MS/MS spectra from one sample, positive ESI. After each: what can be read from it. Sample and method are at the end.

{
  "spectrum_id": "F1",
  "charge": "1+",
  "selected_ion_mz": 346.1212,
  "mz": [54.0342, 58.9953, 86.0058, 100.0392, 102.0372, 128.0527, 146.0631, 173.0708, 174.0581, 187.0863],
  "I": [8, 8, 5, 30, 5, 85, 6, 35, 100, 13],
  "annotation": ["C3H4N+", "C2H3S+", "C3H4NS+", "C4H6NO2+", "C4H8NS+", "C6H10NS+", "C6H12NOS+", "C10H9N2O+", "C7H12NO2S+", "C11H11N2O+"]
}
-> Ion C17H20N3O3S+; neutral C17H19N3O3S, RDBE 10; structure open. Retention 320 s.

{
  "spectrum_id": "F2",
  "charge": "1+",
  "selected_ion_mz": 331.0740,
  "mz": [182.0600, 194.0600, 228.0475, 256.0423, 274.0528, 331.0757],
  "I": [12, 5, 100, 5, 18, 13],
  "annotation": ["C12H8NO+", "C13H8NO+", "C13H10NOS+", "C14H10NO2S+ (C2H5NO2 lost)", "C14H12NO3S+ (C2H3NO lost)", "precursor"]
}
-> Ion formula probably C16H15N2O4S+. Estimated probability 0.70. Retention 319 s.
Ranked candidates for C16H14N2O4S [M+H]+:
0.12 CC(C(=O)NCC(=O)O)c1ccc2oc(-c3cccs3)nc2c1 (in silico)
0.88 other

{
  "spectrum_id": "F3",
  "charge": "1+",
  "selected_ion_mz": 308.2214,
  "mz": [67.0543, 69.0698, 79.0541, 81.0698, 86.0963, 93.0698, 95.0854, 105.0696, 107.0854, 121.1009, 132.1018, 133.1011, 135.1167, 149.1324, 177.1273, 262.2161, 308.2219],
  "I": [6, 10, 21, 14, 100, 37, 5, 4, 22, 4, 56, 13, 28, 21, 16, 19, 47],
  "annotation": ["C5H7+", "C5H9+", "C6H7+", "C6H9+", "C5H12N+", "C7H9+", "C7H11+", "C8H9+", "C8H11+", "C9H13+", "C6H14NO2+", "C10H13+", "C10H15+", "C11H17+", "C12H17O+", "C17H28NO+ (CH2O2 lost)", "precursor"]
}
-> Level 3: related to FA 10:2 amide of leucine, with +C2H2 (+26.0157 Da). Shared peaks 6, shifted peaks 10. Likely C18H29NO3, observed as [M+H]+. Reads as C2H2 more (two carbons and a double bond). Treat the relationship as a lead only. Retention 324 s.

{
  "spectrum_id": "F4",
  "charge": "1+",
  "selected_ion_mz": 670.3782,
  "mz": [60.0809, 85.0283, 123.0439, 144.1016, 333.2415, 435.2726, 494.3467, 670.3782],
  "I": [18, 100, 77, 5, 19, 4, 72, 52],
  "annotation": ["C3H10N+", "C4H5O2+", "C7H7O2+", "C7H14NO2+", "C21H33O3+", "C25H39O6+", "C28H48NO6+", "precursor"]
}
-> Ion C34H56NO12+, likely [M+H]+ of C34H55NO12; structure open. Class: Fatty Acyls. Estimated probability 0.92. Retention 335 s.
Ranked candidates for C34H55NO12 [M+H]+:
0.22 C[N+](C)(C)CC(CC(=O)[O-])OC(=O)CCCCCCCCCCCCCCc1cc(O)cc(OC2OC(C(=O)O)C(O)C(O)C2O)c1 (in silico)
0.78 other

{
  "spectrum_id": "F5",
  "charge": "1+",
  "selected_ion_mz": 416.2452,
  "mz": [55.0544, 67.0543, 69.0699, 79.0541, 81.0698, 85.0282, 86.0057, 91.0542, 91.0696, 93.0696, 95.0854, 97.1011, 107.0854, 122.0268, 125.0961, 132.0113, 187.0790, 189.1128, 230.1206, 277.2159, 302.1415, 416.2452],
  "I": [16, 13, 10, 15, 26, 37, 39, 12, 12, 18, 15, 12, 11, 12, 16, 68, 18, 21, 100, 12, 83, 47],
  "annotation": ["C4H7+", "C5H7+", "C5H9+", "C6H7+", "C6H9+", "C4H5O2+", "C3H4NS+", "C7H7+", "", "C7H9+", "C7H11+", "C7H13+", "C8H11+", "C3H8NO2S+", "C8H13O+", "C4H6NO2S+", "C9H15O2S+", "C9H17O4+", "C11H20NO2S+", "C18H29O2+", "C14H24NO4S+", "precursor"]
}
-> Ion formula probably C21H38NO5S+. Another ion of the same compound would help confirm this. Estimated probability 0.54. Retention 334 s.

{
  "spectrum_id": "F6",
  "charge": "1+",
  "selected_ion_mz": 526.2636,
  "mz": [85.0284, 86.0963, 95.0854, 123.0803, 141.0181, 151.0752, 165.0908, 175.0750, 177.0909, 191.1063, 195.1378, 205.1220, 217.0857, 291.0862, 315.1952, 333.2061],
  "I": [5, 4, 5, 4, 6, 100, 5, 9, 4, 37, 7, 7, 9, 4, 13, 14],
  "annotation": ["C4H5O2+", "", "C7H11+", "C8H11O+", "C6H5O4+", "C9H11O2+", "C10H13O2+", "C11H11O2+", "C11H13O2+", "C12H15O2+", "C12H19O2+", "C13H17O2+", "C13H13O3+", "C15H15O6+", "C20H27O3+", "C20H29O4+"]
}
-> Ion C26H40NO10+, likely [M+NH4]+ of C26H36O10; structure open. Estimated probability 0.98. Retention 346 s.

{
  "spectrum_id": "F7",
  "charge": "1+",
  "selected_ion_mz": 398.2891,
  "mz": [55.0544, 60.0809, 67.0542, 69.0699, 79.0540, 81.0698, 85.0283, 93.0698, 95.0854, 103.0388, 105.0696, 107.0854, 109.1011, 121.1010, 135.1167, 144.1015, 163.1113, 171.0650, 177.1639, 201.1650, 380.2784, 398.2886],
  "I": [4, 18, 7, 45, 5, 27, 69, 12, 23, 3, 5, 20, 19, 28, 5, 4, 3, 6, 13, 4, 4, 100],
  "annotation": ["C4H7+", "C3H10N+", "C5H7+", "C5H9+", "C6H7+", "C6H9+", "C4H5O2+", "C7H9+", "C7H11+", "C4H7O3+", "C8H9+", "C8H11+", "C8H13+", "C9H13+", "C10H15+", "C7H14NO2+", "C11H15O+", "C8H11O4+", "C13H21+", "", "C22H38NO4+ (H2O lost)", "precursor"]
}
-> Fragments are those of a acylcarnitine. Mass fits CAR 15:2;O, C22H39NO5, as [M+H]+. Retention 320 s.

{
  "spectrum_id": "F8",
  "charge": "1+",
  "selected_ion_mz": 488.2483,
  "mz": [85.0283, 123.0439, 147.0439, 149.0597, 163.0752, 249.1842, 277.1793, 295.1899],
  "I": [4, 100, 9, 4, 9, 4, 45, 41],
  "annotation": ["C4H5O2+", "C7H7O2+", "C9H7O2+", "C9H9O2+", "C10H11O2+", "C16H25O2+", "C17H25O3+", "C17H27O4+"]
}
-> Ion C23H38NO10+, likely [M+NH4]+ of C23H34O10; structure open. Estimated probability 0.93. Retention 326 s.

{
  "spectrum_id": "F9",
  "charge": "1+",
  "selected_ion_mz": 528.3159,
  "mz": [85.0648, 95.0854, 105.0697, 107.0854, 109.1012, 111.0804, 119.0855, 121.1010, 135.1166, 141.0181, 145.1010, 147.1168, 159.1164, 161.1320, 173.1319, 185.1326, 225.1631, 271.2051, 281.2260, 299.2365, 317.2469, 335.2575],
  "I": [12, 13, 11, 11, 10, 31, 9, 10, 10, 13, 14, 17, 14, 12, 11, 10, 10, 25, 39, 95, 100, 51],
  "annotation": ["C5H9O+", "C7H11+", "C8H9+", "C8H11+", "C8H13+", "C7H11O+", "C9H11+", "C9H13+", "C10H15+", "C6H5O4+", "C11H13+", "C11H15+", "C12H15+", "C12H17+", "C13H17+", "C14H17+", "C17H21+", "C19H27O+", "C21H29+", "C21H31O+", "C21H33O2+", "C21H35O3+"]
}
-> Ion C27H46NO9+, likely [M+NH4]+ of C27H42O9; structure open. Estimated probability 0.98. Retention 330 s.

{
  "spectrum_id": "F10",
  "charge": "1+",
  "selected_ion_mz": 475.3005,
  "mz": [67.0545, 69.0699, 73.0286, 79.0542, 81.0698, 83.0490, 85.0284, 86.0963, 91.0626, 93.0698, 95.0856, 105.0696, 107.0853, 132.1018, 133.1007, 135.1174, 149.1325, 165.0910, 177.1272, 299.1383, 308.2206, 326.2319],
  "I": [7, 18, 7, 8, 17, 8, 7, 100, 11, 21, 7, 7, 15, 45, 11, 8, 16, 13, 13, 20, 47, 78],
  "annotation": ["C5H7+", "C5H9+", "C3H5O2+", "C6H7+", "C6H9+", "C5H7O+", "C4H5O2+", "C5H12N+", "", "C7H9+", "C7H11+", "C8H9+", "C8H11+", "C6H14NO2+", "C10H13+", "C10H15+", "C11H17+", "C10H13O2+", "C12H17O+", "", "C18H30NO3+", "C18H32NO4+"]
}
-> Ion C23H43N2O8+, likely [M+NH4]+ of C23H39NO8; structure open. Estimated probability 0.90. Retention 325 s.
Ranked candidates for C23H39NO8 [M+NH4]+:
0.10 CCC=CCC1C(CC(=O)NC(C(=O)O)C(C)CC)CCC1OC1OCC(O)C(O)C1O (in silico)
0.90 other

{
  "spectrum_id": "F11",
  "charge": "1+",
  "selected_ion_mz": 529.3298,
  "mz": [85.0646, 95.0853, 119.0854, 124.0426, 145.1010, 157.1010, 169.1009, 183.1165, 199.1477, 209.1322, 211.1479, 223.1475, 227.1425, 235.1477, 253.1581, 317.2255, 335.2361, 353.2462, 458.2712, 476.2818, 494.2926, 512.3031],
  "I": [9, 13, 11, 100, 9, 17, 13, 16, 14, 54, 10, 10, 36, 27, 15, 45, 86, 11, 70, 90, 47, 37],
  "annotation": ["C5H9O+", "C7H11+", "C9H11+", "C3H10NO2S+", "C11H13+", "C12H13+", "C13H13+", "C14H15+", "C15H19+", "", "C16H19+", "", "C16H19O+", "", "", "", "", "", "", "", "", ""]
}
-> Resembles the [M+NH4]+ spectrum of a known compound (CC(CCC(=O)NCCS(=O)(=O)O)C1CCC2C3C(O)CC4CC(=O)CCC4(C)C3CC(O)C12C, m/z 531.3098); the precursor differs by +CH2 -O. 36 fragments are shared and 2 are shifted. Likely C27H45NO6S, observed as [M+NH4]+. The scaffold is a hypothesis. Retention 341 s.

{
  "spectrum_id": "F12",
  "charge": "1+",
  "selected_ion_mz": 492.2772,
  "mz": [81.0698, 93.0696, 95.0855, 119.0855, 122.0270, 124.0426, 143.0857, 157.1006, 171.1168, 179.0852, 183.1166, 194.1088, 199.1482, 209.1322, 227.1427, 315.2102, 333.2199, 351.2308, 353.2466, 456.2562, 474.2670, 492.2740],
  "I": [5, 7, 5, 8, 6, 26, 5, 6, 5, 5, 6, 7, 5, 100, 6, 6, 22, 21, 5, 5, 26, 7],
  "annotation": ["C6H9+", "C7H9+", "C7H11+", "C9H11+", "C3H8NO2S+", "C3H10NO2S+", "C11H11+", "C12H13+", "C13H15+", "C14H11+", "C14H15+", "", "C15H19+", "C16H17+", "C16H19O+", "C24H27+", "C24H29O+", "C24H31O2+", "C24H33O2+", "C27H38NO3S+ (2 H2O lost)", "C27H40NO4S+ (H2O lost)", "precursor"]
}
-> Ion formula probably C27H42NO5S+. Estimated probability 0.54. Retention 317 s.

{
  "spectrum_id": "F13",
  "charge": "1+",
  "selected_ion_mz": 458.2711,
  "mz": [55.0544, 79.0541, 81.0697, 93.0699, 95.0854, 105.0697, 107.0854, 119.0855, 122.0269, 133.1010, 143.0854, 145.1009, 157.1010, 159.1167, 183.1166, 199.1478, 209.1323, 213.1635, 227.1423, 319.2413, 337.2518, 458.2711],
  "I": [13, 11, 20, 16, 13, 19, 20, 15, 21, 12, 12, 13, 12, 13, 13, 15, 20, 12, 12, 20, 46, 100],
  "annotation": ["", "", "", "", "", "C8H9+", "C8H11+", "C9H11+", "C3H8NO2S+", "C10H13+", "C11H11+", "C11H13+", "C12H13+", "C12H15+", "C14H15+", "C15H19+", "C16H17+", "C16H21+", "C16H19O+", "C24H31+", "C24H33O+", "precursor"]
}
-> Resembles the [M+H-2H2O]+ spectrum of Cys-UDCA (CC(CCC(=O)NC(CS)C(=O)O)C1CCC2C3C(O)CC4CC(O)CCC4(C)C3CCC12C, m/z 460.2880); the precursor differs by -H2. 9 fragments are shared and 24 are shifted. That gives C27H40NO3S+. The link is tentative. May be an in-source fragment of F11. Retention 340 s.

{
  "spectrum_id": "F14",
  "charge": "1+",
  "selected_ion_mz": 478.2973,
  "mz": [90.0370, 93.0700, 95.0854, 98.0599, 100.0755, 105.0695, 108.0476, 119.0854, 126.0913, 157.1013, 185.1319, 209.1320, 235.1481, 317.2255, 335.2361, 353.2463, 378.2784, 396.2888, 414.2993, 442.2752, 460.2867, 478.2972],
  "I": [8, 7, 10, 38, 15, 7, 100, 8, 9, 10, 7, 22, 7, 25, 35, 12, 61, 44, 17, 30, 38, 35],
  "annotation": ["C3H8NS+", "C7H9+", "C7H11+", "C5H8NO+", "C5H10NO+", "C8H9+", "C3H10NOS+", "C9H11+", "C7H12NO+", "C12H13+", "C14H17+", "C16H17+", "C18H19+", "C24H29+", "C24H31O+", "C24H33O2+", "C26H36NO+", "C26H38NO2+ (CH6O2S lost)", "C26H40NO3+ (CH4OS lost)", "C27H40NO2S+ (2 H2O lost)", "C27H42NO3S+ (H2O lost)", "precursor"]
}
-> The ion is C27H44NO4S+. Estimated probability 0.94. Retention 327 s.

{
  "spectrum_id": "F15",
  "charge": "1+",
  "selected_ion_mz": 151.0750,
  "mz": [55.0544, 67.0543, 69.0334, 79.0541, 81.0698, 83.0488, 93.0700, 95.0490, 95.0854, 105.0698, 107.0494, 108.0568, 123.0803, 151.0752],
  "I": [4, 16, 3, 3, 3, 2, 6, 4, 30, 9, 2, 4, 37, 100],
  "annotation": ["C4H7+ (C5H4O2 lost)", "C5H7+ (C4H4O2 lost)", "C4H5O+ (C5H6O lost)", "C6H7+ (C3H4O2 lost)", "C6H9+ (C3H2O2 lost)", "C5H7O+ (C4H4O lost)", "C7H9+ (C2H2O2 lost)", "C6H7O+ (C3H4O lost)", "C7H11+ (C2O2 lost)", "C8H9+ (CH2O2 lost)", "C7H7O+ (C2H4O lost)", "", "C8H11O+ (CO lost)", "precursor"]
}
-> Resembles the [M+H]+ spectrum of 4-Methylcatechol (Cc1ccc(O)c(O)c1, m/z 125.0597); the precursor differs by +C2H2. 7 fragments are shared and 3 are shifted. Likely C9H10O2, observed as [M+H]+. Reads as C2H2 more (two carbons and a double bond). Treat the relationship as a lead only. Retention 325 s.

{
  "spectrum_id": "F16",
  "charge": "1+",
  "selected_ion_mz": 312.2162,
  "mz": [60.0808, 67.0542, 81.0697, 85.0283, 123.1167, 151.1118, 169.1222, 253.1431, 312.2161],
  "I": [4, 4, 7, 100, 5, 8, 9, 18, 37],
  "annotation": ["C3H10N+", "C5H7+", "C6H9+", "C4H5O2+", "C9H15+", "C10H15O+", "C10H17O2+", "C14H21O4+ (C3H9N lost)", "precursor"]
}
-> Level 3: CAR 10:2 | C17H29NO4 | [M+H]+. Retention 319 s.

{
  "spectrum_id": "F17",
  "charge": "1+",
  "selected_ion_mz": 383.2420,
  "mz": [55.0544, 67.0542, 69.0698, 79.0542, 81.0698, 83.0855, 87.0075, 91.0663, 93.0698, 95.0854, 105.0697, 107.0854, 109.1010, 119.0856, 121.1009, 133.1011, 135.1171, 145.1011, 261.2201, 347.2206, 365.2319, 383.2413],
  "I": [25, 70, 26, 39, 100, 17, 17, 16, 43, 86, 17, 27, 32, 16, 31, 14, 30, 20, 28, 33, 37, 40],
  "annotation": ["C4H7+", "C5H7+", "C5H9+", "C6H7+", "C6H9+", "C6H11+", "", "", "C7H9+", "C7H11+", "C8H9+", "C8H11+", "C8H13+", "C9H11+", "C9H13+", "C10H13+", "C10H15+", "C11H13+", "C18H29O+", "C21H31O4+ (2 H2O lost)", "C21H33O5+ (H2O lost)", "precursor"]
}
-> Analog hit: FA 18:2;O | [M+H]+ | delta +86.0004 | +C3H2O3. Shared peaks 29, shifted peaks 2. Formula C21H34O6, [M+H]+. Suggests a malonyl group added. The scaffold is a hypothesis. Retention 333 s.

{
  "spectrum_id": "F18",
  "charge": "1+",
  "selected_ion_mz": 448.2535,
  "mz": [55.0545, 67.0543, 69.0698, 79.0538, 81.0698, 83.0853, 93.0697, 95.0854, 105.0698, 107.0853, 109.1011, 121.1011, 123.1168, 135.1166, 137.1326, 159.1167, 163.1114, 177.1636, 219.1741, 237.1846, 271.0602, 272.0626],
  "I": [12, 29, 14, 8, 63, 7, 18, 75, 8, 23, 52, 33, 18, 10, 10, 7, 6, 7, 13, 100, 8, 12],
  "annotation": ["C4H7+", "C5H7+", "C5H9+", "C6H7+", "C6H9+", "C6H11+", "C7H9+", "C7H11+", "C8H9+", "C8H11+", "C8H13+", "C9H13+", "C9H15+", "C10H15+", "C10H17+", "C12H15+", "C11H15O+", "C13H21+", "C15H23O+", "C15H25O2+", "", ""]
}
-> Ion C21H38NO9+, likely [M+NH4]+ of C21H34O9; structure open. Estimated probability 0.97. Retention 329 s.

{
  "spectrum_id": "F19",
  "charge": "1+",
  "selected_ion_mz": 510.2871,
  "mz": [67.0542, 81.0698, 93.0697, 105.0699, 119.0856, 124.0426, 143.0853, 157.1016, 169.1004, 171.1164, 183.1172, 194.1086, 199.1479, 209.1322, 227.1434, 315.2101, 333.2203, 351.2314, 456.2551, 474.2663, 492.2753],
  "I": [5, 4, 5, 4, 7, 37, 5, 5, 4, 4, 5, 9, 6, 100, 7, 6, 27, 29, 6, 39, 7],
  "annotation": ["C5H7+", "C6H9+", "C7H9+", "C8H9+", "C9H11+", "C3H10NO2S+", "C11H11+", "C12H13+", "C13H13+", "C13H15+", "C14H15+", "", "C15H19+", "C16H17+", "C16H19O+", "C24H27+", "C24H29O+", "C24H31O2+", "C27H38NO3S+ (3 H2O lost)", "C27H40NO4S+ (2 H2O lost)", ""]
}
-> Ion formula probably C27H44NO6S+. Estimated probability 0.80. Retention 316 s.

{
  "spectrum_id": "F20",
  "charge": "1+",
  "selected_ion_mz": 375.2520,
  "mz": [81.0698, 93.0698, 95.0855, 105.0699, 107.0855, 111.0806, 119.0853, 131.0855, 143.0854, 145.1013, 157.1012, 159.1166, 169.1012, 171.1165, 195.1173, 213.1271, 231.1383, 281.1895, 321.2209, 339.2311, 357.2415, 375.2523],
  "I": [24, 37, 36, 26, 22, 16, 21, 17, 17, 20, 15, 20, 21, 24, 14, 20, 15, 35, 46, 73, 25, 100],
  "annotation": ["C6H9+", "C7H9+", "C7H11+", "C8H9+", "C8H11+", "C7H11O+", "C9H11+", "C10H11+", "C11H11+", "C11H13+", "C12H13+", "C12H15+", "C13H13+", "C13H15+", "C15H15+", "C15H17O+", "C15H19O2+", "C20H25O+ (C3H10O3 lost)", "C23H29O+ (3 H2O lost)", "C23H31O2+ (2 H2O lost)", "C23H33O3+ (H2O lost)", "precursor"]
}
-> The ion is C23H35O4+. Estimated probability 1.00. Retention 327 s.

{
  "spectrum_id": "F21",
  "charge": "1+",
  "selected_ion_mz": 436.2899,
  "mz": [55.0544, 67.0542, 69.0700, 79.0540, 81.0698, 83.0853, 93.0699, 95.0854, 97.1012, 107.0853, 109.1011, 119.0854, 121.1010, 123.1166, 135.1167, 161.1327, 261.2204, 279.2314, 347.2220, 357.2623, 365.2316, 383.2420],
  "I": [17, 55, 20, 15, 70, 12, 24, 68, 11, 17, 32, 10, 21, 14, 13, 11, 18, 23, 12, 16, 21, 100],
  "annotation": ["C4H7+", "C5H7+", "C5H9+", "C6H7+", "C6H9+", "C6H11+", "C7H9+", "C7H11+", "C7H13+", "C8H11+", "C8H13+", "C9H11+", "C9H13+", "C9H15+", "C10H15+", "C12H17+", "C18H29O+", "C18H31O2+", "C21H31O4+ (H11NO4 lost)", "C20H37O5+ (CH5NO3 lost)", "C21H33O5+ (H9NO3 lost)", "C21H35O6+ (2 H2O + NH3 lost)"]
}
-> Ion C21H42NO8+, likely [M+NH4]+ of C21H38O8; structure open. Estimated probability 0.92. Retention 333 s.

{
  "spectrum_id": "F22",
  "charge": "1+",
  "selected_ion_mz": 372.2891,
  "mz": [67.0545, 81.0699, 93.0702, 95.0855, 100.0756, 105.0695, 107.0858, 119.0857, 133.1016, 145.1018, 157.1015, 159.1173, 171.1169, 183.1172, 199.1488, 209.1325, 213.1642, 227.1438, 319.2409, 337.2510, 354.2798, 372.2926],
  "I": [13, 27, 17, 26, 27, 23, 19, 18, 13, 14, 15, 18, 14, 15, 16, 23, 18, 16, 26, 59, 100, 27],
  "annotation": ["C5H7+", "C6H9+", "C7H9+", "C7H11+", "C5H10NO+", "C8H9+", "C8H11+", "C9H11+", "C10H13+", "C11H13+", "C12H13+", "C12H15+", "C13H15+", "C14H15+", "C15H19+", "", "C16H21+", "", "C24H31+ (2 H2O + NH3 lost)", "C24H33O+ (H2O + NH3 lost)", "C24H36NO+ (H2O lost)", "precursor"]
}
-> The ion is C24H38NO2+. Estimated probability 1.00. Retention 343 s.

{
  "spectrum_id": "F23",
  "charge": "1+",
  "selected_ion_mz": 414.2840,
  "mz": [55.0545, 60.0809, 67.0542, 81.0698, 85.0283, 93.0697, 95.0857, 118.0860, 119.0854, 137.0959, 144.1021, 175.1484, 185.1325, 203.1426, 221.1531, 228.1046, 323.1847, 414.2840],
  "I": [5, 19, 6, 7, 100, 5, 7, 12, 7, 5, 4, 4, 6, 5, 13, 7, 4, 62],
  "annotation": ["C4H7+", "C3H10N+", "C5H7+", "C6H9+", "C4H5O2+", "C7H9+", "C7H11+", "C5H12NO2+", "C9H11+", "C9H13O+", "C7H14NO2+", "C13H19+", "C14H17+", "C14H19O+", "C14H21O2+", "", "", "precursor"]
}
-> [M+H]+ of CAR 15:2;O2, C22H39NO6 (rule-based lipid annotation). Retention 341 s.

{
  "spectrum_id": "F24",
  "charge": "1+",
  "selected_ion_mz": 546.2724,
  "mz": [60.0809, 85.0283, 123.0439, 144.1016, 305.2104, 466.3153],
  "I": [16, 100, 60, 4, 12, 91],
  "annotation": ["C3H10N+", "C4H5O2+", "C7H7O2+", "C7H14NO2+", "C19H29O3+", "C26H44NO6+ (SO3 lost)"]
}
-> Ion C26H44NO9S+, likely [M+H]+ of C26H43NO9S; structure open. Estimated probability 0.97. Retention 342 s.
Ranked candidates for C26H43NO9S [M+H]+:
0.22 C[N+](C)(C)CC(CC(=O)[O-])OC(=O)CCCCCCCCCCCCc1cc(O)cc(OS(=O)(=O)O)c1 (in silico)
0.78 other

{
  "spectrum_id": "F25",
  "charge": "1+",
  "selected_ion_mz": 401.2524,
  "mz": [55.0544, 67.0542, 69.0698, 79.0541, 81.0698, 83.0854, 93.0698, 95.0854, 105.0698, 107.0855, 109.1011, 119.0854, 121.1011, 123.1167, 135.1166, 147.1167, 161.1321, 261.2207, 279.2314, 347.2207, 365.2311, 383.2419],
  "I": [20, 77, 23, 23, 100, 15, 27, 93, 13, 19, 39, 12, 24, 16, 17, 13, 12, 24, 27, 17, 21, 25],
  "annotation": ["C4H7+", "C5H7+", "C5H9+", "C6H7+", "C6H9+", "C6H11+", "C7H9+", "C7H11+", "C8H9+", "C8H11+", "C8H13+", "C9H11+", "C9H13+", "C9H15+", "C10H15+", "C11H15+", "C12H17+", "C18H29O+", "C18H31O2+", "C21H31O4+ (3 H2O lost)", "C21H33O5+ (2 H2O lost)", "C21H35O6+ (H2O lost)"]
}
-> Ion C21H37O7+, likely [M+H]+ of C21H36O7; structure open. Estimated probability 0.73. Retention 333 s.

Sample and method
Species: Mus musculus
Mass spectrometer: Q Exactive
This injection: material: cecum; extract: 70% methanol
Title: BAAT knockout mouse metabolome
Tags: Mouse, bile acid, BAAT
